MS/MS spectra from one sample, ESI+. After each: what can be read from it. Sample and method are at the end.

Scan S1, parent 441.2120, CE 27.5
175.148:100[C13H19+] 119.086:38[C9H11+] 133.101:32[C10H13+] 121.101:21[C9H13+] 177.164:19[C13H21+] 85.029:18[C4H5O2+] 95.086:14[C7H11+] 107.086:14[C8H11+] 105.070:13[C8H9+] 136.062:12 97.029:11[C5H5O2+] 69.034:11[C4H5O+] 69.071:11[C5H9+] 205.159:10[C14H21O+] 91.055:9[C7H7+] 127.039:9[C6H7O3+] 147.117:9[C11H15+] 93.071:9[C7H9+]
Best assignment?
Ion formula C22H33O9+; adduct and structure open. Confidence 0.97.

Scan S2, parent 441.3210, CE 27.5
423.311:100[C25H43O5+] 349.274:62[C22H37O3+] 331.263:62[C22H35O2+] 179.143:57[C12H19O+] 123.081:41[C8H11O+] 95.086:25[C7H11+] 81.071:21[C6H9+] 69.071:20[C5H9+] 107.086:17[C8H11+] 93.070:15[C7H9+] 67.055:13[C5H7+] 55.055:13[C4H7+] 71.086:13[C5H11+] 303.268:13[C21H35O+] 109.102:12[C8H13+] 119.086:12[C9H11+] 109.066:11[C7H9O+] 83.086:11[C6H11+]
Which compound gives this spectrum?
Ion C25H45O6+, likely [M+H]+ of C25H44O6; structure open. Confidence 0.94.
Candidates for C25H44O6 [M+H]+, with the chance of each: 11% 2,3-dihydroxypropyl (Z)-9,10-diacetyloctadec-9-enoate, CCCCCCCCC(C(C)=O)=C(CCCCCCCC(=O)OCC(O)CO)C(C)=O; 89% none of these

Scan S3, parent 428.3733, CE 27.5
87.081:100[C5H11O+] 428.374:96[C25H50NO4+ precursor] 60.045:36[C2H6NO+] 88.076:31[C4H10NO+] 74.061:29[C3H8NO+] 57.071:29[C4H9+] 396.347:24[C24H46NO3+] 55.055:23[C4H7+] 174.149:20[C9H20NO2+] 142.123:15[C8H16NO+] 342.301:13[C20H40NO3+] 86.061:10[C4H8NO+] 81.070:9[C6H9+] 67.055:8[C5H7+] 324.290:8[C20H38NO2+] 298.274:7[C18H36NO2+] 95.086:7[C7H11+] 83.086:7[C6H11+]
What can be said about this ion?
Ion formula C25H50NO4+; adduct and structure open. Confidence 0.99.

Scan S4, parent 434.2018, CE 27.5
131.049:100[C9H7O+] 163.076:68[C10H11O2+] 70.066:44 255.122:42[C13H19O5+] 84.081:36 106.050:36 103.055:33[C8H7+] 119.086:32[C9H11+] 88.040:29 86.097:28 137.060:28[C8H9O2+] 91.055:27[C7H7+] 181.086:26[C10H13O3+] 93.071:25[C7H9+] 60.045:25 72.082:23 85.029:22[C4H5O2+] 166.062:20[C9H10O3+•]
Which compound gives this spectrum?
Ion formula C19H32NO10+; adduct and structure open. Confidence 1.00.

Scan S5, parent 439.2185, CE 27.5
147.044:100[C9H7O2+] 439.219:79[C20H31N4O7+ precursor] 277.166:17[C14H21N4O2+] 114.103:17[C5H12N3+] 119.049:13[C8H7O+] 260.140:11[C14H18N3O2+] 218.118:7[C13H16NO2+] 72.082:7[C4H10N+] 217.133:7[C13H17N2O+] 115.087:5[C5H11N2O+] 97.029:4[C5H5O2+] 235.144:4[C13H19N2O2+] 91.055:4 319.176:3 85.029:3
What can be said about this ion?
Ion C20H31N4O7+, likely [M+H]+ of C20H30N4O7; structure open. Confidence 0.96.
Candidates for C20H30N4O7 [M+H]+, with the chance of each: 15% N=C(NCCCCNC(=O)C=Cc1ccc(O)cc1)NC1OC(CO)C(O)C(O)C1O (in silico); 85% none of these

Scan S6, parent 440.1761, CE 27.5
162.076:100[C6H12NO4+] 73.029:65[C3H5O2+] 57.034:38[C3H5O+] 75.045:27[C3H7O2+] 85.029:23[C4H5O2+] 97.029:22[C5H5O2+] 308.134:22[C12H22NO8+] 115.039:22[C5H7O3+] 111.045:21[C6H7O2+] 69.034:18[C4H5O+] 83.050:17[C5H7O+] 129.055:16[C6H9O3+] 225.076:12[C11H13O5+] 440.176:10[C17H30NO12+ precursor] 72.045:8[C3H6NO+] 84.045:8[C4H6NO+] 290.122:8 61.029:7[C2H5O2+]
Best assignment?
Ion formula C17H30NO12+; adduct and structure open. Likely class: Organooxygen compounds. Confidence 0.98.

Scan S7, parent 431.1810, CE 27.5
275.139:100[C15H19N2O3+] 413.171:39[C22H25N2O6+] 257.128:38[C15H17N2O2+] 229.134:29[C14H17N2O+] 203.081:26[C11H11N2O2+] 213.139:25[C14H17N2+] 146.060:22[C9H8NO+] 184.112:21[C13H14N+] 383.160:18[C21H23N2O5+] 169.076:15[C11H9N2+] 211.123:15[C14H15N2+] 157.076:13[C10H9N2+] 196.113:13[C14H14N+] 130.065:12[C9H8N+] 186.092:12[C12H12NO+] 158.097:10[C11H12N+] 170.084:10[C11H10N2+•] 212.107:10[C14H14NO+]
What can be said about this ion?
Ion C22H27N2O7+, likely [M+H]+ of C22H26N2O7; structure open. Confidence 0.85.

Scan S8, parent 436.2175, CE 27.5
333.133:100[C18H21O6+] 351.143:22[C18H23O7+] 81.071:15[C6H9+] 105.070:13[C8H9+] 91.055:11[C7H7+] 315.122:11 93.070:11[C7H9+] 67.055:10[C5H7+] 79.055:9[C6H7+] 121.101:9[C9H13+] 95.086:8[C7H11+] 119.086:8[C9H11+] 145.102:8[C11H13+] 131.086:8[C10H11+] 109.102:8[C8H13+] 334.136:7 107.086:7[C8H11+] 133.101:7[C10H13+]
What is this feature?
Ion C19H34NO10+, likely [M+NH4]+ of C19H30O10; structure open. Confidence 0.93.

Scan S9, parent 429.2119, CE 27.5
211.133:100[C12H19O3+] 81.034:82[C5H5O+] 193.122:65[C12H17O2+] 97.029:51[C5H5O2+] 429.212:46[C21H33O9+ precursor] 69.034:30[C4H5O+] 85.029:26[C4H5O2+] 95.050:25[C6H7O+] 83.086:22[C6H11+] 81.071:21[C6H9+] 91.055:21[C7H7+] 79.055:20[C6H7+] 119.086:18[C9H11+] 67.055:18[C5H7+] 57.034:17[C3H5O+] 285.170:17[C15H25O5+] 83.050:17[C5H7O+] 93.070:16[C7H9+]
What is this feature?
Ion formula C21H33O9+; adduct and structure open. Confidence 0.99.

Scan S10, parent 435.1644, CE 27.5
181.049:100[C9H9O4+] 233.081:62[C13H13O4+] 167.070:55[C9H11O3+] 303.050:55[C15H11O7+] 273.123:36 273.076:36[C15H13O5+] 417.155:29[C22H25O8+] 147.044:22[C9H7O2+] 107.049:19[C7H7O+] 85.029:16[C4H5O2+] 153.018:16[C7H5O4+] 203.081:12 172.052:10[C11H8O2+•] 187.075:10[C12H11O2+] 79.055:10[C6H7+] 387.144:10[C21H23O7+] 145.064:8[C10H9O+] 263.092:8[C14H15O5+]
What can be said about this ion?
Ion C22H27O9+, likely [M+H]+ of C22H26O9; structure open. Likely class: Furanoid lignans. Confidence 0.95.
Candidates for C22H26O9 [M+H]+, with the chance of each: 45% Ciwujiatone, COc1cc(C(=O)C2COC(c3cc(OC)c(O)c(OC)c3)C2CO)cc(OC)c1O; 55% none of these

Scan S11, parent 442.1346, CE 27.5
147.044:100[C9H7O2+] 119.049:24[C8H7O+] 91.055:11[C7H7+] 114.055:5[C5H8NO2+]
Annotation?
Ion formula C19H24NO11+; adduct and structure open. Confidence 0.98.

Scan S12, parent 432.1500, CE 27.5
152.071:100[C8H10NO2+] 184.097:64[C9H14NO3+] 134.060:48[C8H8NO+] 124.076:4
Identity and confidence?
Ion formula C18H26NO11+; adduct and structure open. Confidence 0.99.

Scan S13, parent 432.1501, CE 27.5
152.071:100[C8H10NO2+] 184.097:70[C9H14NO3+] 134.060:43[C8H8NO+] 124.076:3
What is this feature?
Ion formula C18H26NO11+; adduct and structure open. Confidence 0.99.

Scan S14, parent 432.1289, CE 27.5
147.044:100[C9H7O2+] 287.055:63[C15H11O6+] 124.040:35[C6H6NO2+] 119.049:25[C8H7O+] 106.029:21[C6H4NO+] 268.082:20[C12H14NO6+] 91.055:10[C7H7+] 121.065:8[C8H9O+] 81.034:8[C5H5O+] 250.071:7[C12H12NO5+] 78.035:6[C5H4N+] 123.044:5[C7H7O2+] 316.053:4 69.034:4 85.029:3 96.045:3 109.029:3
Identity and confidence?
Ion formula C21H22NO9+; adduct and structure open. Confidence 0.95.

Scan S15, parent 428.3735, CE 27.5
87.081:100[C5H11O+] 428.374:80[C25H50NO4+ precursor] 60.045:31[C2H6NO+] 88.076:30[C4H10NO+] 74.061:28[C3H8NO+] 396.348:24[C24H46NO3+] 57.071:23[C4H9+] 55.055:22[C4H7+] 174.149:18[C9H20NO2+] 142.123:16[C8H16NO+] 342.300:13[C20H40NO3+] 324.289:9[C20H38NO2+] 81.071:7[C6H9+] 86.061:7[C4H8NO+] 298.273:7 83.086:6[C6H11+] 280.265:6[C18H34NO+] 95.086:6[C7H11+]
Annotation?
Ion formula C25H50NO4+; adduct and structure open. Confidence 0.99.

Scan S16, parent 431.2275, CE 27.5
81.071:100[C6H9+] 93.070:98[C7H9+] 269.174:86[C15H25O4+] 149.132:67[C11H17+] 67.055:64[C5H7+] 61.029:57[C2H5O2+] 97.029:54[C5H5O2+] 85.029:51[C4H5O2+] 79.055:49[C6H7+] 107.086:43[C8H11+] 121.101:42[C9H13+] 195.138:38[C12H19O2+] 95.086:36[C7H11+] 91.055:31[C7H7+] 73.029:31[C3H5O2+] 91.040:30[C3H7O3+] 69.071:28[C5H9+] 81.034:28[C5H5O+]
Annotation?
Ion formula C21H35O9+; adduct and structure open. Confidence 0.95.

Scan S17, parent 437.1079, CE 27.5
177.055:100[C10H9O3+] 145.028:62[C9H5O2+] 117.034:28[C8H5O+] 437.108:16[C20H21O11+ precursor] 243.050:15[C10H11O7+] 95.050:14 111.044:12 83.050:10 89.039:9[C7H5+] 139.039:9 149.060:9 333.097:7[C17H17O7+] 67.055:6
What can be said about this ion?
Level 3: related to the [M+H-H2O]+ ion of 4-Caffeoyl-5-feruloylquinic acid, COc1cc(C=CC(=O)OC2CC(O)(C(=O)O)CC(O)C2OC(=O)C=Cc2ccc(O)c(O)c2)ccc1O, with -C6H4 (-76.0313 Da). That gives C20H21O11+. The formula is firmer than the structure. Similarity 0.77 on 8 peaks.

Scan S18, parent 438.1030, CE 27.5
124.040:100[C6H6NO2+] 106.029:70[C6H4NO+] 268.082:38[C12H14NO6+] 136.062:37 250.071:37[C12H12NO5+] 81.034:29[C5H5O+] 78.035:19[C5H4N+] 109.029:18[C6H5O2+] 69.034:12[C4H5O+] 153.019:10[C7H5O4+] 127.039:10[C6H7O3+] 85.029:9[C4H5O2+] 97.029:9[C5H5O2+] 70.066:8[C4H8N+] 96.045:7[C5H6NO+] 420.094:6[C19H18NO10+] 86.097:5[C5H12N+] 84.081:5[C5H10N+]
Identity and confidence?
Ion C19H20NO11+, likely [M+H]+ of C19H19NO11; structure open. Confidence 0.97.
Candidates for C19H19NO11 [M+H]+, with the chance of each: 22% O=C(OCC1OC(OC(=O)c2cc(O)c(O)c(O)c2)C(O)C(O)C1O)c1cccnc1 (in silico); 78% none of these

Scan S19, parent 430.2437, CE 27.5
108.081:100[C7H10N+] 176.107:59[C11H14NO+] 250.180:40[C15H24NO2+] 86.097:21[C5H12N+] 232.169:21[C15H22NO+] 70.066:17[C4H8N+] 207.138:17[C13H19O2+] 85.029:15[C4H5O2+] 95.086:14[C7H11+] 84.082:13[C5H10N+] 149.096:12[C10H13O+] 161.084:12[C10H11NO+•] 72.081:11[C4H10N+] 430.249:11 123.080:11[C8H11O+] 81.034:10[C5H5O+] 107.086:9[C8H11+] 93.070:9[C7H9+]
Which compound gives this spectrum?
Ion formula C21H36NO8+; adduct and structure open. Confidence 0.90.

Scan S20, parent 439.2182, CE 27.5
147.044:100[C9H7O2+] 439.219:61[C20H31N4O7+ precursor] 114.103:22[C5H12N3+] 277.166:14[C14H21N4O2+] 119.049:13[C8H7O+] 72.082:11[C4H10N+] 260.139:9[C14H18N3O2+] 217.134:6[C13H17N2O+] 218.117:5[C13H16NO2+] 97.029:5[C5H5O2+] 85.029:4[C4H5O2+] 91.055:4[C7H7+] 115.087:3 144.066:3 235.145:3
What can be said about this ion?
Ion C20H31N4O7+, likely [M+H]+ of C20H30N4O7; structure open. Confidence 0.92.
Candidates for C20H30N4O7 [M+H]+, with the chance of each: 20% N=C(N)NCCCCNC(=O)C=Cc1ccc(OC2OC(CO)C(O)C(O)C2O)cc1 (in silico); 80% none of these

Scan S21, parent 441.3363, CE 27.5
441.336:100[C29H45O3+ precursor] 83.086:42[C6H11+] 55.055:23[C4H7+] 69.071:22[C5H9+] 301.180:21[C19H25O3+] 175.075:15[C11H11O2+] 93.070:13[C7H9+] 275.164:11[C17H23O3+] 81.071:10[C6H9+] 95.086:10[C7H11+] 107.086:9[C8H11+] 97.102:9[C7H13+] 109.102:9[C8H13+] 315.232:8[C21H31O2+] 119.086:7[C9H11+] 285.185:7[C19H25O2+] 105.070:6[C8H9+] 57.071:6[C4H9+]
Which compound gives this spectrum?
Ion formula C29H45O3+; adduct and structure open. Confidence 0.93.

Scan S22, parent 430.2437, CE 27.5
108.081:100[C7H10N+] 176.107:59[C11H14NO+] 250.180:40[C15H24NO2+] 86.097:21[C5H12N+] 232.169:21[C15H22NO+] 70.066:17[C4H8N+] 207.138:17[C13H19O2+] 85.029:15[C4H5O2+] 95.086:14[C7H11+] 84.082:13[C5H10N+] 149.096:12[C10H13O+] 161.084:12[C10H11NO+•] 72.081:11[C4H10N+] 430.249:11 123.080:11[C8H11O+] 81.034:10[C5H5O+] 107.086:9[C8H11+] 93.070:9[C7H9+]
What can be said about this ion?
Ion formula C21H36NO8+; adduct and structure open. Confidence 0.90.

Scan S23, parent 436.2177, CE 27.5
333.133:100[C18H21O6+] 351.144:23[C18H23O7+] 315.122:16 91.055:11[C7H7+] 93.070:10[C7H9+] 81.071:10[C6H9+] 67.055:9[C5H7+] 79.055:9[C6H7+] 105.070:9[C8H9+] 55.055:7[C4H7+] 95.086:7[C7H11+] 145.101:7[C11H13+] 287.128:7[C17H19O4+] 119.086:7[C9H11+] 117.070:5[C9H9+] 221.044:5[C11H9O5+] 121.102:5[C9H13+] 81.034:5[C5H5O+]
What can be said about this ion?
Ion C19H34NO10+, likely [M+NH4]+ of C19H30O10; structure open. Confidence 0.97.

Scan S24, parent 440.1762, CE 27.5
162.076:100[C6H12NO4+] 73.029:65[C3H5O2+] 57.034:33[C3H5O+] 308.134:25[C12H22NO8+] 85.029:24[C4H5O2+] 97.029:24[C5H5O2+] 75.045:23[C3H7O2+] 111.044:21[C6H7O2+] 115.039:20[C5H7O3+] 129.055:19[C6H9O3+] 83.050:19[C5H7O+] 69.034:18[C4H5O+] 440.176:13[C17H30NO12+ precursor] 225.076:11[C11H13O5+] 71.050:9[C4H7O+] 290.124:9[C12H20NO7+] 72.045:8[C3H6NO+] 84.045:8[C4H6NO+]
Annotation?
Ion formula C17H30NO12+; adduct and structure open. Confidence 0.98.

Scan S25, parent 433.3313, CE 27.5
433.332:100[C27H45O4+ precursor] 81.071:77[C6H9+] 67.055:63[C5H7+] 105.070:56[C8H9+] 95.086:56[C7H11+] 119.086:56[C9H11+] 91.055:54[C7H7+] 341.285:47[C24H37O+] 93.071:42[C7H9+] 69.071:39[C5H9+] 145.102:37[C11H13+] 107.086:37[C8H11+] 55.055:35[C4H7+] 79.055:35[C6H7+] 109.101:35[C8H13+] 133.101:34[C10H13+] 147.117:34[C11H15+] 161.132:27[C12H17+]
Best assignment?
Ion formula C27H45O4+; adduct and structure open. Confidence 1.00.

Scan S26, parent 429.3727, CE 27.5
165.091:100[C10H13O2+] 429.373:25[C29H49O2+ precursor] 163.112:19[C11H15O+] 57.071:16[C4H9+] 149.096:14[C10H13O+] 177.091:11[C11H13O2+] 191.107:10[C12H15O2+] 71.086:10[C5H11+] 205.122:9[C13H17O2+] 137.096:9[C9H13O+] 81.071:8[C6H9+] 219.138:7[C14H19O2+] 85.102:7[C6H13+] 91.058:7 67.055:6[C5H7+] 95.086:6[C7H11+] 109.101:5[C8H13+] 107.086:4[C8H11+]
Annotation?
Ion formula C29H49O2+; adduct and structure open. Confidence 0.98.
Candidates for C29H48O2 [M+H]+, with the chance of each: 26% Cc1c(C)c2c(c(C)c1O)CCC(C)(C=CCC(C)CCCC(C)CCCC(C)C)O2; 74% none of these

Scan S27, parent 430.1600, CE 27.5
430.161:100[C21H24N3O7+ precursor] 370.140:62[C19H20N3O5+] 225.066:56[C13H9N2O2+] 412.150:48[C21H22N3O6+] 384.156:45[C20H22N3O5+] 169.076:44[C11H9N2+] 295.071:44[C16H11N2O4+] 271.071:41[C14H11N2O4+] 313.081:38[C16H13N2O5+] 285.087:34[C15H13N2O4+] 197.071:33[C12H9N2O+] 239.081:31[C14H11N2O2+] 195.055:27[C12H7N2O+] 213.066:27[C12H9N2O2+] 366.145:24[C20H20N3O4+] 229.061:23[C12H9N2O3+] 155.060:21[C10H7N2+] 221.071:21[C14H9N2O+]
What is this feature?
Ion C21H24N3O7+, likely [M+H]+ of C21H23N3O7; structure open. Confidence 0.99.

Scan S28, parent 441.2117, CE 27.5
85.029:100[C4H5O2+] 71.050:76[C4H7O+] 93.070:49[C7H9+] 83.050:47[C5H7O+] 121.101:44[C9H13+] 111.044:39[C6H7O2+] 129.055:34[C6H9O3+] 69.034:32[C4H5O+] 149.096:21[C10H13O+] 57.034:21[C3H5O+] 55.055:14[C4H7+] 79.055:14[C6H7+] 73.029:14[C3H5O2+] 295.154:13[C16H23O5+] 95.050:12[C6H7O+] 75.045:11[C3H7O2+] 91.055:11[C7H7+] 105.070:10[C8H9+]
What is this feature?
Ion formula C22H33O9+; adduct and structure open. Confidence 0.98.

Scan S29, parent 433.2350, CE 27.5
335.258:100[C21H35O3+] 98.985:85[H4O4P+] 81.071:81[C6H9+] 67.055:76[C5H7+] 93.070:73[C7H9+] 95.086:57[C7H11+] 79.055:55[C6H7+] 261.221:50[C18H29O+] 107.086:39[C8H11+] 91.055:39[C7H7+] 121.101:31[C9H13+] 105.070:29[C8H9+] 131.086:27[C10H11+] 109.102:24[C8H13+] 243.211:23[C18H27+] 145.101:21[C11H13+] 69.071:21[C5H9+] 135.117:21[C10H15+]
Annotation?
Ion C21H38O7P+, likely [M+H]+ of C21H37O7P; structure open. Confidence 0.92.

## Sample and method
Study organism: Albizia julibrissin
Mass spectrometer: Q Exactive
Dataset: Reference metabolome of Albizia julibrissin, several tissues, redundant spectra removed
